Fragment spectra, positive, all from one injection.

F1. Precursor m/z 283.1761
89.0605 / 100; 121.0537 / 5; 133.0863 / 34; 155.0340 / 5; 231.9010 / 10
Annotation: [M+H]+ of C12H26O7: Hexaethylene glycol, OCCOCCOCCOCCOCCOCCO. Likely class: Organooxygen compounds. Confidence 0.90. RT = 11.6 min.
Candidates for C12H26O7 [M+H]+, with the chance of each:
- Hexaethylene glycol, OCCOCCOCCOCCOCCOCCO: 0.90
- not listed: 0.10
Peaks:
- 89.0605 C4H9O2+
- 133.0863 C6H13O3+

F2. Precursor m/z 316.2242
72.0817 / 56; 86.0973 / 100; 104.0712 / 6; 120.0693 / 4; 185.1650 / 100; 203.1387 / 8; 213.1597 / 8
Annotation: Likely formula C15H29N3O4 ([M+H]+, ion C15H30N3O4+). Confidence 0.94. RT = 11.5 min.
Peaks:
- 72.0817 C4H10N+
- 86.0973 C5H12N+
- 104.0712 C4H10NO2+
- 185.1650 C10H21N2O+

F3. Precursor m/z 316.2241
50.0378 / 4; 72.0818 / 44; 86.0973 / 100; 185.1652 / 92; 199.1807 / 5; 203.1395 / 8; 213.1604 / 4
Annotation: Likely formula C15H29N3O4 ([M+H]+, ion C15H30N3O4+). Likely class: Polypeptides. Confidence 0.95. RT = 11.6 min.
Peaks:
- 72.0818 C4H10N+
- 86.0973 C5H12N+
- 185.1652 C10H21N2O+
- 199.1807 C11H23N2O+
- 203.1395 C9H19N2O3+
- 213.1604 C11H21N2O2+

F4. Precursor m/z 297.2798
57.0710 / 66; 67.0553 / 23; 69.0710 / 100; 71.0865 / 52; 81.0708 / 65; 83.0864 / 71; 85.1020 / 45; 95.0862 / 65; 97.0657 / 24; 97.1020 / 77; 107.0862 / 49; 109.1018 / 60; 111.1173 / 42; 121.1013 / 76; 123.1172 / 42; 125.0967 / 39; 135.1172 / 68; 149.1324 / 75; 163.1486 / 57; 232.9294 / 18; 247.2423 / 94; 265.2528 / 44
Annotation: Ion formula C19H37O2+; adduct and structure open. Likely class: Fatty Acyls. Confidence 1.00. RT = 11.6 min.
Peaks:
- 57.0710 C4H9+
- 67.0553 C5H7+
- 69.0710 C5H9+
- 71.0865 C5H11+
- 81.0708 C6H9+
- 83.0864 C6H11+
- 85.1020 C6H13+
- 95.0862 C7H11+
- 97.0657 C6H9O+
- 97.1020 C7H13+
- 107.0862 C8H11+
- 109.1018 C8H13+
- 111.1173 C8H15+
- 121.1013 C9H13+
- 123.1172 C9H15+
- 125.0967 C8H13O+
- 135.1172 C10H15+
- 149.1324 C11H17+
- 163.1486 C12H19+

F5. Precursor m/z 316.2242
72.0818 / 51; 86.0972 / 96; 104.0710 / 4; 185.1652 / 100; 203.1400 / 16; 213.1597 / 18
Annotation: Likely formula C15H29N3O4 ([M+H]+, ion C15H30N3O4+). Confidence 0.99. RT = 11.6 min.
Peaks:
- 72.0818 C4H10N+
- 86.0972 C5H12N+
- 104.0710 C4H10NO2+
- 185.1652 C10H21N2O+
- 203.1400 C9H19N2O3+

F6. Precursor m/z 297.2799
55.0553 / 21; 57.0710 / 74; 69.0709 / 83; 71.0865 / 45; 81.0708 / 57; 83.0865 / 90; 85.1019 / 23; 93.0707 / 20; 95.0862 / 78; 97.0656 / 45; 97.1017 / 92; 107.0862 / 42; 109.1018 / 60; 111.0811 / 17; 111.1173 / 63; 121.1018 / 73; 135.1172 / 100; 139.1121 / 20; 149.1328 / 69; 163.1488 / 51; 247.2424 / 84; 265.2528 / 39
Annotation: Ion formula C19H37O2+; adduct and structure open. Likely class: Fatty Acyls. Confidence 1.00. RT = 11.6 min.
Peaks:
- 55.0553 C4H7+
- 57.0710 C4H9+
- 69.0709 C5H9+
- 71.0865 C5H11+
- 81.0708 C6H9+
- 83.0865 C6H11+
- 85.1019 C6H13+
- 93.0707 C7H9+
- 95.0862 C7H11+
- 97.0656 C6H9O+
- 97.1017 C7H13+
- 107.0862 C8H11+
- 109.1018 C8H13+
- 111.0811 C7H11O+
- 111.1173 C8H15+
- 121.1018 C9H13+
- 135.1172 C10H15+
- 139.1121 C9H15O+
- 149.1328 C11H17+
- 163.1488 C12H19+

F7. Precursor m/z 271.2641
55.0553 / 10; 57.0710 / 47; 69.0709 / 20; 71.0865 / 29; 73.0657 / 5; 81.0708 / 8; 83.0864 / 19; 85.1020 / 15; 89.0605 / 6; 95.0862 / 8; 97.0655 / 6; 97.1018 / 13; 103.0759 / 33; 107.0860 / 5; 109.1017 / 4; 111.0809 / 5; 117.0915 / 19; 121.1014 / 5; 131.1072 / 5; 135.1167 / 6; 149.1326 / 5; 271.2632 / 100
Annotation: Likely formula C17H34O2 ([M+H]+, ion C17H35O2+). Likely class: Fatty Acyls. Confidence 0.99. RT = 11.6 min.
Candidates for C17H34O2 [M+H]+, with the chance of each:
- Methyl hexadecanoate, CCCCCCCCCCCCCCCC(=O)OC: 0.38
- not listed: 0.62
Peaks:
- 55.0553 C4H7+
- 57.0710 C4H9+
- 69.0709 C5H9+
- 71.0865 C5H11+
- 73.0657 C4H9O+
- 81.0708 C6H9+
- 83.0864 C6H11+
- 85.1020 C6H13+
- 95.0862 C7H11+
- 97.0655 C6H9O+
- 97.1018 C7H13+
- 103.0759 C5H11O2+
- 107.0860 C8H11+
- 109.1017 C8H13+
- 111.0809 C7H11O+
- 117.0915 C6H13O2+
- 121.1014 C9H13+
- 131.1072 C7H15O2+
- 135.1167 C10H15+
- 149.1326 C11H17+
- 271.2632 C17H35O2+ precursor

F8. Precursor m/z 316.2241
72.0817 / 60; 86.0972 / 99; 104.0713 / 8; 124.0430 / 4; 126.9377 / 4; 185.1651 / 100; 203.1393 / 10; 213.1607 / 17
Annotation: Likely formula C15H29N3O4 ([M+H]+, ion C15H30N3O4+). Likely class: Polypeptides. Confidence 0.94. RT = 11.6 min.
Peaks:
- 72.0817 C4H10N+
- 86.0972 C5H12N+
- 104.0713 C4H10NO2+
- 185.1651 C10H21N2O+
- 203.1393 C9H19N2O3+
- 213.1607 C11H21N2O2+

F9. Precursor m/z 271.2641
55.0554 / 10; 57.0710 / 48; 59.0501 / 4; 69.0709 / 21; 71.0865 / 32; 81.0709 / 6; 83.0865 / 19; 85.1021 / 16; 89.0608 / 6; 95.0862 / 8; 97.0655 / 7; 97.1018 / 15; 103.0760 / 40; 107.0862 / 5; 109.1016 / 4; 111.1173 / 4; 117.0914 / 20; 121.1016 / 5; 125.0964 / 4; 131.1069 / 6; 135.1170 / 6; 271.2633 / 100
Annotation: Likely formula C17H34O2 ([M+H]+, ion C17H35O2+). Likely class: Fatty Acyls. Confidence 0.99. RT = 11.5 min.
Candidates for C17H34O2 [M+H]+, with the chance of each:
- Methyl hexadecanoate, CCCCCCCCCCCCCCCC(=O)OC: 0.38
- not listed: 0.62
Peaks:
- 55.0554 C4H7+
- 57.0710 C4H9+
- 59.0501 C3H7O+
- 69.0709 C5H9+
- 71.0865 C5H11+
- 81.0709 C6H9+
- 83.0865 C6H11+
- 85.1021 C6H13+
- 95.0862 C7H11+
- 97.0655 C6H9O+
- 97.1018 C7H13+
- 103.0760 C5H11O2+
- 107.0862 C8H11+
- 109.1016 C8H13+
- 111.1173 C8H15+
- 117.0914 C6H13O2+
- 121.1016 C9H13+
- 125.0964 C8H13O+
- 131.1069 C7H15O2+
- 135.1170 C10H15+
- 271.2633 C17H35O2+ precursor

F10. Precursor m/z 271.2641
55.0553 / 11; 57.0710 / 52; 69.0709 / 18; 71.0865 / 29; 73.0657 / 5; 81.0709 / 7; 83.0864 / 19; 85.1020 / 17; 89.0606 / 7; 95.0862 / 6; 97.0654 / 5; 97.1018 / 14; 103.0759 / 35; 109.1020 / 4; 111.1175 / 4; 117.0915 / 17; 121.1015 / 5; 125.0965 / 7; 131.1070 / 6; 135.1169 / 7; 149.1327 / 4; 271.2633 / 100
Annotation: Likely formula C17H34O2 ([M+H]+, ion C17H35O2+). Likely class: Fatty Acyls. Confidence 0.99. RT = 11.6 min.
Candidates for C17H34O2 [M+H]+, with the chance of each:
- Methyl hexadecanoate, CCCCCCCCCCCCCCCC(=O)OC: 0.38
- not listed: 0.62
Peaks:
- 55.0553 C4H7+
- 57.0710 C4H9+
- 69.0709 C5H9+
- 71.0865 C5H11+
- 73.0657 C4H9O+
- 81.0709 C6H9+
- 83.0864 C6H11+
- 85.1020 C6H13+
- 95.0862 C7H11+
- 97.0654 C6H9O+
- 97.1018 C7H13+
- 103.0759 C5H11O2+
- 109.1020 C8H13+
- 111.1175 C8H15+
- 117.0915 C6H13O2+
- 121.1015 C9H13+
- 125.0965 C8H13O+
- 131.1070 C7H15O2+
- 135.1169 C10H15+
- 149.1327 C11H17+
- 271.2633 C17H35O2+ precursor

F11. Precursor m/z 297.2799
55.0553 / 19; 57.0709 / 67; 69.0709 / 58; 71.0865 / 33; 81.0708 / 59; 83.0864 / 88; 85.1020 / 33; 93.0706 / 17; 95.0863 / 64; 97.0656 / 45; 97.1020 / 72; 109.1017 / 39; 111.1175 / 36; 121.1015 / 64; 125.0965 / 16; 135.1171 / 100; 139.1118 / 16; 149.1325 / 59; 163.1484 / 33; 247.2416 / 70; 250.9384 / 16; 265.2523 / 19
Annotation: Ion formula C19H37O2+; adduct and structure open. Likely class: Fatty Acyls. Confidence 1.00. RT = 11.6 min.
Peaks:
- 55.0553 C4H7+
- 57.0709 C4H9+
- 69.0709 C5H9+
- 71.0865 C5H11+
- 81.0708 C6H9+
- 83.0864 C6H11+
- 85.1020 C6H13+
- 93.0706 C7H9+
- 95.0863 C7H11+
- 97.0656 C6H9O+
- 97.1020 C7H13+
- 109.1017 C8H13+
- 111.1175 C8H15+
- 121.1015 C9H13+
- 125.0965 C8H13O+
- 135.1171 C10H15+
- 139.1118 C9H15O+
- 149.1325 C11H17+
- 163.1484 C12H19+

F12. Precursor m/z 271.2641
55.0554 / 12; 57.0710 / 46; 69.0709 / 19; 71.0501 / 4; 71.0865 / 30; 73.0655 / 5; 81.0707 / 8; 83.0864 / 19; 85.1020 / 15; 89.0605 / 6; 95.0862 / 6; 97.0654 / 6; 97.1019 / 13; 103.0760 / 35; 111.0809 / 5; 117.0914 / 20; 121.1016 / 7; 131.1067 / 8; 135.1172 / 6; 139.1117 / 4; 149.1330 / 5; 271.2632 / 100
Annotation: Likely formula C17H34O2 ([M+H]+, ion C17H35O2+). Likely class: Fatty Acyls. Confidence 0.99. RT = 11.6 min.
Candidates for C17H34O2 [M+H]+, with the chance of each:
- Methyl hexadecanoate, CCCCCCCCCCCCCCCC(=O)OC: 0.38
- not listed: 0.62
Peaks:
- 55.0554 C4H7+
- 57.0710 C4H9+
- 69.0709 C5H9+
- 71.0501 C4H7O+
- 71.0865 C5H11+
- 73.0655 C4H9O+
- 81.0707 C6H9+
- 83.0864 C6H11+
- 85.1020 C6H13+
- 95.0862 C7H11+
- 97.0654 C6H9O+
- 97.1019 C7H13+
- 103.0760 C5H11O2+
- 111.0809 C7H11O+
- 117.0914 C6H13O2+
- 121.1016 C9H13+
- 131.1067 C7H15O2+
- 135.1172 C10H15+
- 139.1117 C9H15O+
- 149.1330 C11H17+
- 271.2632 C17H35O2+ precursor

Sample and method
Organism or sample type: Streptomyces coelicolor
Acquired on: Diones UltiMate 3000
Study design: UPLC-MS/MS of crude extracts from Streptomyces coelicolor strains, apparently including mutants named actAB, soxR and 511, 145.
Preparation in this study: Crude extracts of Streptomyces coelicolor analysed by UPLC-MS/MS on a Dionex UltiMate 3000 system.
Data set: Streptomyces data August 2019
Repository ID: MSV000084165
